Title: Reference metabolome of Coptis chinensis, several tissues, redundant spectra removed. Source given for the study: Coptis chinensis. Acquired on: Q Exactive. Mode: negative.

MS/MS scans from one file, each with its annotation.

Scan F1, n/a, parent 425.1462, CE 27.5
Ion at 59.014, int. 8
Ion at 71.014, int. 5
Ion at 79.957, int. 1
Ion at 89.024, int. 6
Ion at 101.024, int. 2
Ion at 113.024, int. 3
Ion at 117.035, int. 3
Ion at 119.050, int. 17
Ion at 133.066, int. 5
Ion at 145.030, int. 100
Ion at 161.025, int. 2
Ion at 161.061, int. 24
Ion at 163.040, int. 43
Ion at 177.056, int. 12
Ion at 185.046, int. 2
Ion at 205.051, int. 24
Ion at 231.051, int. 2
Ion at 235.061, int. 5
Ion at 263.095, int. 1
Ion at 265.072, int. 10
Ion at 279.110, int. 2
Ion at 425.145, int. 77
C20H25O10-; most likely C20H26O10 as [M-H]-. No structure assigned.
Assigned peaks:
  m/z 59.014 C2H3O2-
  m/z 71.014 C3H3O2-
  m/z 89.024 C3H5O3-
  m/z 119.050 C8H7O-
  m/z 133.066 C9H9O-
  m/z 145.030 C9H5O2-
  m/z 161.061 C10H9O2-
  m/z 163.040 C9H7O3-
  m/z 177.056 C10H9O3-
  m/z 205.051 C11H9O4-
  m/z 235.061 C12H11O5-
  m/z 265.072 C13H13O6-
  m/z 425.145 C20H25O10- (precursor)

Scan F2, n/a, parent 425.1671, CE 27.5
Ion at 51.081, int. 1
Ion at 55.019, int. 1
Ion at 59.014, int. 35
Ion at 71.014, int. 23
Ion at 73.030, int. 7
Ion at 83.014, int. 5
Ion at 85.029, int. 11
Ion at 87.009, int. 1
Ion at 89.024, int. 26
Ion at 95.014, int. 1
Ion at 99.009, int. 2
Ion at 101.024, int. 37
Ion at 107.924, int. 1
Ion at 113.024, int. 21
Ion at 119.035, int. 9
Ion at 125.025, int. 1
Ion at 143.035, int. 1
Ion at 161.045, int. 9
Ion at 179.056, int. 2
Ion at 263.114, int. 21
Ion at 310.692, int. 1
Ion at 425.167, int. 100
The ion is C17H29O12-.
Assigned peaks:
  m/z 59.014 C2H3O2-
  m/z 71.014 C3H3O2-
  m/z 73.030 C3H5O2-
  m/z 83.014 C4H3O2-
  m/z 85.029 C4H5O2-
  m/z 87.009 C3H3O3-
  m/z 89.024 C3H5O3-
  m/z 99.009 C4H3O3-
  m/z 101.024 C4H5O3-
  m/z 113.024 C5H5O3-
  m/z 119.035 C4H7O4-
  m/z 161.045 C6H9O5-
  m/z 179.056 C6H11O6-
  m/z 263.114 C11H19O7-
  m/z 425.167 C17H29O12- (precursor)

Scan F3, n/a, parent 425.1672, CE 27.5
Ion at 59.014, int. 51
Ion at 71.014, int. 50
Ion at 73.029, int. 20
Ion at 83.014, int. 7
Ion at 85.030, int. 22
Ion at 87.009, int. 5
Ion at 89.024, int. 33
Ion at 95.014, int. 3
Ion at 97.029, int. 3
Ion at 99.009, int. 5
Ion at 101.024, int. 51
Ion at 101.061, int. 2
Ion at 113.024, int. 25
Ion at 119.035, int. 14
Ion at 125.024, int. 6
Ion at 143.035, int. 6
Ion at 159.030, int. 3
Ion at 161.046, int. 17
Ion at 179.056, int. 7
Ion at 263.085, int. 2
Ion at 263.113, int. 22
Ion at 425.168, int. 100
The ion is C17H29O12-.
Assigned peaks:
  m/z 59.014 C2H3O2-
  m/z 71.014 C3H3O2-
  m/z 73.029 C3H5O2-
  m/z 83.014 C4H3O2-
  m/z 85.030 C4H5O2-
  m/z 87.009 C3H3O3-
  m/z 89.024 C3H5O3-
  m/z 95.014 C5H3O2-
  m/z 97.029 C5H5O2-
  m/z 99.009 C4H3O3-
  m/z 101.024 C4H5O3-
  m/z 101.061 C5H9O2-
  m/z 113.024 C5H5O3-
  m/z 119.035 C4H7O4-
  m/z 125.024 C6H5O3-
  m/z 143.035 C6H7O4-
  m/z 159.030 C6H7O5-
  m/z 161.046 C6H9O5-
  m/z 179.056 C6H11O6-
  m/z 263.113 C11H19O7-
  m/z 425.168 C17H29O12- (precursor)

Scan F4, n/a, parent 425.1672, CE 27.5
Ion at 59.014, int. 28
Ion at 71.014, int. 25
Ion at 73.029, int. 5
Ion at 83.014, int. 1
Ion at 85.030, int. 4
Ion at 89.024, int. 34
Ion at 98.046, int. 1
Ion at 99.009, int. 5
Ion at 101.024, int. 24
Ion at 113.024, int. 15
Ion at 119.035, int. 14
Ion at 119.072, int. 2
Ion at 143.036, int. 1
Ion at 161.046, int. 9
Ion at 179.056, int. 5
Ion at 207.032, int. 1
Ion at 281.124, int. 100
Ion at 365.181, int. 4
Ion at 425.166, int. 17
The ion is C17H29O12-.
Assigned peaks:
  m/z 59.014 C2H3O2-
  m/z 71.014 C3H3O2-
  m/z 73.029 C3H5O2-
  m/z 85.030 C4H5O2-
  m/z 89.024 C3H5O3-
  m/z 99.009 C4H3O3-
  m/z 101.024 C4H5O3-
  m/z 113.024 C5H5O3-
  m/z 119.035 C4H7O4-
  m/z 161.046 C6H9O5-
  m/z 179.056 C6H11O6-
  m/z 281.124 C11H21O8-
  m/z 425.166 C17H29O12- (precursor)

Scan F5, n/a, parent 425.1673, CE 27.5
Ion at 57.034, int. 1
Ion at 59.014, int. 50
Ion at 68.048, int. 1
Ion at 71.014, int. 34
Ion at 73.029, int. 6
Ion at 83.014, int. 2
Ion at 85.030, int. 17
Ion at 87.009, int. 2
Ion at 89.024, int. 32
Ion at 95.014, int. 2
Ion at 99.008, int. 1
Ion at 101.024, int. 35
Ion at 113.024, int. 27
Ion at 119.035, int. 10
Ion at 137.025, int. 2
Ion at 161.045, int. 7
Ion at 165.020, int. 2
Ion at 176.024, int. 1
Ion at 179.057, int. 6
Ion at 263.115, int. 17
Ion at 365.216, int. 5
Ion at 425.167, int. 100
The ion is C17H29O12-.
Assigned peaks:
  m/z 59.014 C2H3O2-
  m/z 71.014 C3H3O2-
  m/z 73.029 C3H5O2-
  m/z 83.014 C4H3O2-
  m/z 85.030 C4H5O2-
  m/z 87.009 C3H3O3-
  m/z 89.024 C3H5O3-
  m/z 95.014 C5H3O2-
  m/z 101.024 C4H5O3-
  m/z 113.024 C5H5O3-
  m/z 119.035 C4H7O4-
  m/z 137.025 C7H5O3-
  m/z 161.045 C6H9O5-
  m/z 179.057 C6H11O6-
  m/z 263.115 C11H19O7-
  m/z 425.167 C17H29O12- (precursor)

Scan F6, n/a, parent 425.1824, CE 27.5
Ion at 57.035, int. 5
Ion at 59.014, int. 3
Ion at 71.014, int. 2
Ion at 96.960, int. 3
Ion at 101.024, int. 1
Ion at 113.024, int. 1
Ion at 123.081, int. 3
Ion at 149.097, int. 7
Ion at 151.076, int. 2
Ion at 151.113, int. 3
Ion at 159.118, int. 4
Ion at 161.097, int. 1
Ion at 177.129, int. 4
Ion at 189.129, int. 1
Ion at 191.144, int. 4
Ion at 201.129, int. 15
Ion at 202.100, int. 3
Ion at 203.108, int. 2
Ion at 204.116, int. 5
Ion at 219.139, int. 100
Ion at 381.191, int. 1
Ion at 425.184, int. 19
C21H29O9-; most likely C21H30O9 as [M-H]-. No structure assigned.
Assigned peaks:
  m/z 57.035 C3H5O-
  m/z 149.097 C10H13O-
  m/z 201.129 C14H17O-
  m/z 219.139 C14H19O2-
  m/z 425.184 C21H29O9- (precursor)

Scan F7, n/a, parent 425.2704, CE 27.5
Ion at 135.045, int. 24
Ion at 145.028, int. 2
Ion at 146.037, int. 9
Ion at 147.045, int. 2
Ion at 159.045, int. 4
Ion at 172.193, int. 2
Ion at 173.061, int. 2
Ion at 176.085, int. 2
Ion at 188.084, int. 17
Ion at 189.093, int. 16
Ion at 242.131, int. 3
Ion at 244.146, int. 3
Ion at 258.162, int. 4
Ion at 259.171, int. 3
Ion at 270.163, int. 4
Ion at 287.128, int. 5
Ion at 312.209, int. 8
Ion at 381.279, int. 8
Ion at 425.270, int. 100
C27H37O4-; most likely C27H38O4 as [M-H]-. No structure assigned. Class: Prenol lipids.
Assigned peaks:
  m/z 135.045 C8H7O2-
  m/z 146.037 C9H6O2-•
  m/z 147.045 C9H7O2-
  m/z 159.045 C10H7O2-
  m/z 173.061 C11H9O2-
  m/z 188.084 C12H12O2-•
  m/z 189.093 C12H13O2-
  m/z 242.131 C16H18O2-•
  m/z 258.162 C17H22O2-•
  m/z 259.171 C17H23O2-
  m/z 270.163 C18H22O2-•
  m/z 287.128 C17H19O4-
  m/z 312.209 C21H28O2-•
  m/z 381.279 C26H37O2-
  m/z 425.270 C27H37O4- (precursor)

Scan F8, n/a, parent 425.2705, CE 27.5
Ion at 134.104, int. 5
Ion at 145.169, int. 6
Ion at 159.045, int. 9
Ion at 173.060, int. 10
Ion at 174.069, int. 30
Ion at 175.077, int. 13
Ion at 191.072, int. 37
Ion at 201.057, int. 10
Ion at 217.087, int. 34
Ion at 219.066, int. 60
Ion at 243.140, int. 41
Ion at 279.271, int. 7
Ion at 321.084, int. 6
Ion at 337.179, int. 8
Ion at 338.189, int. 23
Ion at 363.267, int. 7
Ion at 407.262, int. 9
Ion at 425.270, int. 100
Ion formula probably C27H37O4-.
Assigned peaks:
  m/z 159.045 C10H7O2-
  m/z 173.060 C11H9O2-
  m/z 174.069 C11H10O2-•
  m/z 175.077 C11H11O2-
  m/z 191.072 C11H11O3-
  m/z 201.057 C12H9O3-
  m/z 217.087 C13H13O3-
  m/z 219.066 C12H11O4-
  m/z 243.140 C16H19O2-
  m/z 338.189 C22H26O3-•
  m/z 425.270 C27H37O4- (precursor)

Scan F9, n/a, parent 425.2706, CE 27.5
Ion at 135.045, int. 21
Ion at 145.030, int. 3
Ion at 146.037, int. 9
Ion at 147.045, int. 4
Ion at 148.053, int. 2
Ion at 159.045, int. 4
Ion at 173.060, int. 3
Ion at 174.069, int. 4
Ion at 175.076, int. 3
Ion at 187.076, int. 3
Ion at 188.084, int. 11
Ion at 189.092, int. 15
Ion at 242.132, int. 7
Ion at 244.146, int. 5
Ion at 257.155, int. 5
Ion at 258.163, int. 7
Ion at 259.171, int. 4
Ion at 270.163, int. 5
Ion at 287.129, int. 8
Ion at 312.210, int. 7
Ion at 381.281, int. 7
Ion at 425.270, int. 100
C27H37O4-; most likely C27H38O4 as [M-H]-. No structure assigned. Class: Prenol lipids.
Assigned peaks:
  m/z 135.045 C8H7O2-
  m/z 145.030 C9H5O2-
  m/z 146.037 C9H6O2-•
  m/z 147.045 C9H7O2-
  m/z 159.045 C10H7O2-
  m/z 173.060 C11H9O2-
  m/z 174.069 C11H10O2-•
  m/z 175.076 C11H11O2-
  m/z 187.076 C12H11O2-
  m/z 188.084 C12H12O2-•
  m/z 189.092 C12H13O2-
  m/z 242.132 C16H18O2-•
  m/z 244.146 C16H20O2-•
  m/z 257.155 C17H21O2-
  m/z 258.163 C17H22O2-•
  m/z 259.171 C17H23O2-
  m/z 270.163 C18H22O2-•
  m/z 287.129 C17H19O4-
  m/z 312.210 C21H28O2-•
  m/z 381.281 C26H37O2-
  m/z 425.270 C27H37O4- (precursor)

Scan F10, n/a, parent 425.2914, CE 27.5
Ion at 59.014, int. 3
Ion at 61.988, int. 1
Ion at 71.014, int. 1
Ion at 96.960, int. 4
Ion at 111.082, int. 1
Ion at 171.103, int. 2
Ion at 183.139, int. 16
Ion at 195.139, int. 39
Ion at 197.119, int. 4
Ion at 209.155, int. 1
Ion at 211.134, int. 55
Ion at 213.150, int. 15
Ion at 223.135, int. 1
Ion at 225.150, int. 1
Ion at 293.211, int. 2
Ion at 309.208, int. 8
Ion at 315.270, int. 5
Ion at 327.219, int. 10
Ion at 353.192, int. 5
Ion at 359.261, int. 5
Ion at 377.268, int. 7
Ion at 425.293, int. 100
The ion is C24H41O6-. Class: Fatty Acyls.
Assigned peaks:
  m/z 59.014 C2H3O2-
  m/z 183.139 C11H19O2-
  m/z 195.139 C12H19O2-
  m/z 197.119 C11H17O3-
  m/z 211.134 C12H19O3-
  m/z 213.150 C12H21O3-
  m/z 309.208 C18H29O4-
  m/z 315.270 C22H35O-
  m/z 327.219 C18H31O5-
  m/z 359.261 C23H35O3-
  m/z 425.293 C24H41O6- (precursor)

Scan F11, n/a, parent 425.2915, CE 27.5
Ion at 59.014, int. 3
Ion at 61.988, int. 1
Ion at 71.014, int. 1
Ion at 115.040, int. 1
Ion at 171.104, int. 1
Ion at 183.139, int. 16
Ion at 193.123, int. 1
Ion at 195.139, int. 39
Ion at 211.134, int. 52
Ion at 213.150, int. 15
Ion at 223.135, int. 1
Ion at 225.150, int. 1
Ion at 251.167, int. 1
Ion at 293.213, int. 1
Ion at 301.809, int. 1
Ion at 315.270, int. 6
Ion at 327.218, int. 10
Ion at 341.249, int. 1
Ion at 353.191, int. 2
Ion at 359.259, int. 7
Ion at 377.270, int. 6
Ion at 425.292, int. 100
The ion is C24H41O6-.
Assigned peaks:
  m/z 59.014 C2H3O2-
  m/z 183.139 C11H19O2-
  m/z 195.139 C12H19O2-
  m/z 211.134 C12H19O3-
  m/z 213.150 C12H21O3-
  m/z 315.270 C22H35O-
  m/z 327.218 C18H31O5-
  m/z 359.259 C23H35O3-
  m/z 377.270 C23H37O4-
  m/z 425.292 C24H41O6- (precursor)

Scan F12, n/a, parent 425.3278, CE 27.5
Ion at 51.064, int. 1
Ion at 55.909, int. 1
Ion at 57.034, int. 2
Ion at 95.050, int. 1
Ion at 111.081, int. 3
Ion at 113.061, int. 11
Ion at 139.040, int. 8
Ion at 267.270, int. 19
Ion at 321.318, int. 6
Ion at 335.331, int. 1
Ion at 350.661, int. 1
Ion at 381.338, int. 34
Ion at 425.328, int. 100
The ion is C25H45O5-.
Assigned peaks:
  m/z 57.034 C3H5O-
  m/z 111.081 C7H11O-
  m/z 113.061 C6H9O2-
  m/z 139.040 C7H7O3-
  m/z 267.270 C18H35O-
  m/z 321.318 C22H41O-
  m/z 381.338 C24H45O3-
  m/z 425.328 C25H45O5- (precursor)

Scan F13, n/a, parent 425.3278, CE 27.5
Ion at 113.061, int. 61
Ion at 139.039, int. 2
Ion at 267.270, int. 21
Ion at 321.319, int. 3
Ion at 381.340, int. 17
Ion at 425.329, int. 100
The ion is C25H45O5-.
Assigned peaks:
  m/z 113.061 C6H9O2-
  m/z 267.270 C18H35O-
  m/z 425.329 C25H45O5- (precursor)

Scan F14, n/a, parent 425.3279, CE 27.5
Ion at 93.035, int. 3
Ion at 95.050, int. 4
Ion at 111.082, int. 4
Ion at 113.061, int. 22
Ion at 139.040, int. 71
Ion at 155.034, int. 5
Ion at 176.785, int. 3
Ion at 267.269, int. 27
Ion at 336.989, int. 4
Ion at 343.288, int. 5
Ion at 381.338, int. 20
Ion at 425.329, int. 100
C25H45O5-; most likely C25H46O5 as [M-H]-. No structure assigned.
Assigned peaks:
  m/z 93.035 C6H5O-
  m/z 95.050 C6H7O-
  m/z 111.082 C7H11O-
  m/z 113.061 C6H9O2-
  m/z 139.040 C7H7O3-
  m/z 155.034 C7H7O4-
  m/z 267.269 C18H35O-
  m/z 381.338 C24H45O3-
  m/z 425.329 C25H45O5- (precursor)

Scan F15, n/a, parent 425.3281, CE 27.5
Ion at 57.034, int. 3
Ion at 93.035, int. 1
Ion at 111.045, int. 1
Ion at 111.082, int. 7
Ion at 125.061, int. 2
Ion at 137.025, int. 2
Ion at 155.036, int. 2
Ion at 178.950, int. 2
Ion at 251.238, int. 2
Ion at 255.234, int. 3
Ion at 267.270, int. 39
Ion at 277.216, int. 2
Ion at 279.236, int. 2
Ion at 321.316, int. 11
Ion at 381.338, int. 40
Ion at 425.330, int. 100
C25H45O5-; most likely C25H46O5 as [M-H]-. No structure assigned.
Assigned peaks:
  m/z 57.034 C3H5O-
  m/z 111.082 C7H11O-
  m/z 125.061 C7H9O2-
  m/z 137.025 C7H5O3-
  m/z 155.036 C7H7O4-
  m/z 251.238 C17H31O-
  m/z 255.234 C16H31O2-
  m/z 267.270 C18H35O-
  m/z 321.316 C22H41O-
  m/z 381.338 C24H45O3-
  m/z 425.330 C25H45O5- (precursor)

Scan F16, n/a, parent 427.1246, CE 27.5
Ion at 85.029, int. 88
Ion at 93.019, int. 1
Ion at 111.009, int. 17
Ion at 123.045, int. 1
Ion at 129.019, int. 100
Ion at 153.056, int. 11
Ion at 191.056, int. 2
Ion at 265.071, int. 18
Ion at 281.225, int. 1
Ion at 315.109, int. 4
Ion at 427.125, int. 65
C19H23O11-; most likely C19H24O11 as [M-H]-. No structure assigned.
Assigned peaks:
  m/z 85.029 C4H5O2-
  m/z 111.009 C5H3O3-
  m/z 129.019 C5H5O4-
  m/z 153.056 C8H9O3-
  m/z 265.071 C13H13O6-
  m/z 315.109 C14H19O8-
  m/z 427.125 C19H23O11- (precursor)

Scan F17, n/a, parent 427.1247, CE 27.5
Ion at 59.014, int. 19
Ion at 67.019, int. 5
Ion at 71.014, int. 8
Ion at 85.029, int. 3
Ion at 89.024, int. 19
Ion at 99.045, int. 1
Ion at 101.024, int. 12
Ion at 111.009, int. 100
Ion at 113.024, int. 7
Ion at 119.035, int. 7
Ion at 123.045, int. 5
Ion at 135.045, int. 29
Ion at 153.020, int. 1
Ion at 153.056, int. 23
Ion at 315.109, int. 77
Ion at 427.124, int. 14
The ion is C19H23O11-.
Assigned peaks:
  m/z 59.014 C2H3O2-
  m/z 67.019 C4H3O-
  m/z 71.014 C3H3O2-
  m/z 89.024 C3H5O3-
  m/z 101.024 C4H5O3-
  m/z 111.009 C5H3O3-
  m/z 113.024 C5H5O3-
  m/z 119.035 C4H7O4-
  m/z 123.045 C7H7O2-
  m/z 135.045 C8H7O2-
  m/z 153.056 C8H9O3-
  m/z 315.109 C14H19O8-
  m/z 427.124 C19H23O11- (precursor)

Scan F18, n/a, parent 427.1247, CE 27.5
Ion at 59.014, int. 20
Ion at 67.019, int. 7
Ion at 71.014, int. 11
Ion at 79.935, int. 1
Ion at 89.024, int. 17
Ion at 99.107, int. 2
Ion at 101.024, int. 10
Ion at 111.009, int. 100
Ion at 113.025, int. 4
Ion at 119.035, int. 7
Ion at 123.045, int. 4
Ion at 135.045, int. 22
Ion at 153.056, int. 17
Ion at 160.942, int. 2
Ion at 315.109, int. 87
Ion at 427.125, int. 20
The ion is C19H23O11-.
Assigned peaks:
  m/z 59.014 C2H3O2-
  m/z 67.019 C4H3O-
  m/z 71.014 C3H3O2-
  m/z 89.024 C3H5O3-
  m/z 101.024 C4H5O3-
  m/z 111.009 C5H3O3-
  m/z 119.035 C4H7O4-
  m/z 123.045 C7H7O2-
  m/z 135.045 C8H7O2-
  m/z 153.056 C8H9O3-
  m/z 315.109 C14H19O8-
  m/z 427.125 C19H23O11- (precursor)

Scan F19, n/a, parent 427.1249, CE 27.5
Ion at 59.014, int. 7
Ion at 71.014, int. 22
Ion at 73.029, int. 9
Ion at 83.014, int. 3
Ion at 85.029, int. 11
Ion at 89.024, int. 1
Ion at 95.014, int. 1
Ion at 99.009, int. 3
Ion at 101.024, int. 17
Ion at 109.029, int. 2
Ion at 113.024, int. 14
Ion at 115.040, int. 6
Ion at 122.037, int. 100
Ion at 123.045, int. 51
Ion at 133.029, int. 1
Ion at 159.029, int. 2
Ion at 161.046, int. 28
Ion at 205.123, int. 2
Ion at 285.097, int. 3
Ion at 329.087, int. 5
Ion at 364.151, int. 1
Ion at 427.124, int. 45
C19H23O11-; most likely C19H24O11 as [M-H]-. No structure assigned.
Assigned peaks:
  m/z 59.014 C2H3O2-
  m/z 71.014 C3H3O2-
  m/z 73.029 C3H5O2-
  m/z 85.029 C4H5O2-
  m/z 101.024 C4H5O3-
  m/z 113.024 C5H5O3-
  m/z 115.040 C5H7O3-
  m/z 122.037 C7H6O2-•
  m/z 123.045 C7H7O2-
  m/z 161.046 C6H9O5-
  m/z 329.087 C14H17O9-
  m/z 427.124 C19H23O11- (precursor)

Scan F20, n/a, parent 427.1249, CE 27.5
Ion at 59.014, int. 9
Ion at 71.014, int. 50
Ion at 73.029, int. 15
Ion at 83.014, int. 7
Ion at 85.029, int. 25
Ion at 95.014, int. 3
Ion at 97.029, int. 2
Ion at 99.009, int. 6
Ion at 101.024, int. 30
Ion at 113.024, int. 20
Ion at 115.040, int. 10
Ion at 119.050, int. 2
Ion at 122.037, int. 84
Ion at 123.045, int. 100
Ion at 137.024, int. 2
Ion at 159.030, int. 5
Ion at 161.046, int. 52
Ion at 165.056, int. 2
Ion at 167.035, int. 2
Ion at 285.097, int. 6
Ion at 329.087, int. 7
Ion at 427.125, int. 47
C19H23O11-; most likely C19H24O11 as [M-H]-. No structure assigned.
Assigned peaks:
  m/z 59.014 C2H3O2-
  m/z 71.014 C3H3O2-
  m/z 73.029 C3H5O2-
  m/z 83.014 C4H3O2-
  m/z 85.029 C4H5O2-
  m/z 99.009 C4H3O3-
  m/z 101.024 C4H5O3-
  m/z 113.024 C5H5O3-
  m/z 115.040 C5H7O3-
  m/z 122.037 C7H6O2-•
  m/z 123.045 C7H7O2-
  m/z 159.030 C6H7O5-
  m/z 161.046 C6H9O5-
  m/z 285.097 C13H17O7-
  m/z 329.087 C14H17O9-
  m/z 427.125 C19H23O11- (precursor)

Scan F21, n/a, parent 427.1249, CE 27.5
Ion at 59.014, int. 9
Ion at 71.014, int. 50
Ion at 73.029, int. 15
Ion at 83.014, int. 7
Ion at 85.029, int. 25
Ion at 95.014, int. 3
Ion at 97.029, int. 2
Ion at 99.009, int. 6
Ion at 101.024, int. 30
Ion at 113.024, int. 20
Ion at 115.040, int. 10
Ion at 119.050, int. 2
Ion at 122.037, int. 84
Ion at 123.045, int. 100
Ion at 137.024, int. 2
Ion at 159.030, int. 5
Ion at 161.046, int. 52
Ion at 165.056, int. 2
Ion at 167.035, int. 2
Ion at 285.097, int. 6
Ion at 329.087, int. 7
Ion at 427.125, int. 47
C19H23O11-; most likely C19H24O11 as [M-H]-. No structure assigned.
Assigned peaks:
  m/z 59.014 C2H3O2-
  m/z 71.014 C3H3O2-
  m/z 73.029 C3H5O2-
  m/z 83.014 C4H3O2-
  m/z 85.029 C4H5O2-
  m/z 99.009 C4H3O3-
  m/z 101.024 C4H5O3-
  m/z 113.024 C5H5O3-
  m/z 115.040 C5H7O3-
  m/z 122.037 C7H6O2-•
  m/z 123.045 C7H7O2-
  m/z 159.030 C6H7O5-
  m/z 161.046 C6H9O5-
  m/z 285.097 C13H17O7-
  m/z 329.087 C14H17O9-
  m/z 427.125 C19H23O11- (precursor)

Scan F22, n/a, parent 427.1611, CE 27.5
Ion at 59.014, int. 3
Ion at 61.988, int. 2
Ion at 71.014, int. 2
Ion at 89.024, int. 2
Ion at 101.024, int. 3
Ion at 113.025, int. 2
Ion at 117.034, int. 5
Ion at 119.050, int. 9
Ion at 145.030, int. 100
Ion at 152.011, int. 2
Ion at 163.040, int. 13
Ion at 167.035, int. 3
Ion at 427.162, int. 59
C20H27O10-; most likely C20H28O10 as [M-H]-. No structure assigned.
Assigned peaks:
  m/z 117.034 C8H5O-
  m/z 119.050 C8H7O-
  m/z 145.030 C9H5O2-
  m/z 163.040 C9H7O3-
  m/z 427.162 C20H27O10- (precursor)

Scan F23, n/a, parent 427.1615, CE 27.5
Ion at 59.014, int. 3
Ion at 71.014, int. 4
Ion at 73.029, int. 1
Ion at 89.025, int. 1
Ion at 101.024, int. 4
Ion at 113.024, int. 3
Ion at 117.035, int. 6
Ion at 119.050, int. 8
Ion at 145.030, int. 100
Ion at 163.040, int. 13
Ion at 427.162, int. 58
C20H27O10-; most likely C20H28O10 as [M-H]-. No structure assigned.
Assigned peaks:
  m/z 117.035 C8H5O-
  m/z 119.050 C8H7O-
  m/z 145.030 C9H5O2-
  m/z 163.040 C9H7O3-
  m/z 427.162 C20H27O10- (precursor)

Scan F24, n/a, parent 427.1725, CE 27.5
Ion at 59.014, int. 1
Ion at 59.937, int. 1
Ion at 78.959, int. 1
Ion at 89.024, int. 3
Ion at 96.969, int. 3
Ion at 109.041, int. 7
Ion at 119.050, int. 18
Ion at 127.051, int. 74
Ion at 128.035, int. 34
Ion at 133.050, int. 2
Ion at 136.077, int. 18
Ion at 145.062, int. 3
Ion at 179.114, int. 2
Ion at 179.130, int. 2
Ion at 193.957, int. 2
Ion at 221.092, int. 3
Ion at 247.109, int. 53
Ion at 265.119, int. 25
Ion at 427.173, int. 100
C19H27N2O9-; most likely C19H28N2O9 as [M-H]-. No structure assigned.
Assigned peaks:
  m/z 109.041 C5H5N2O-
  m/z 119.050 C8H7O-
  m/z 127.051 C5H7N2O2-
  m/z 128.035 C5H6NO3-
  m/z 136.077 C8H10NO-
  m/z 247.109 C13H15N2O3-
  m/z 265.119 C13H17N2O4-
  m/z 427.173 C19H27N2O9- (precursor)

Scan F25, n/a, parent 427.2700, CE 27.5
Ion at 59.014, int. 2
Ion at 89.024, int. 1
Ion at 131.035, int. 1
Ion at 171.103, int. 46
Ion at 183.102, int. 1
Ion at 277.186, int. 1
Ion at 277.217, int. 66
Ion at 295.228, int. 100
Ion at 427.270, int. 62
The ion is C23H39O7-. Class: Fatty Acyls.
Assigned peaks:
  m/z 171.103 C9H15O3-
  m/z 277.217 C18H29O2-
  m/z 295.228 C18H31O3-
  m/z 427.270 C23H39O7- (precursor)
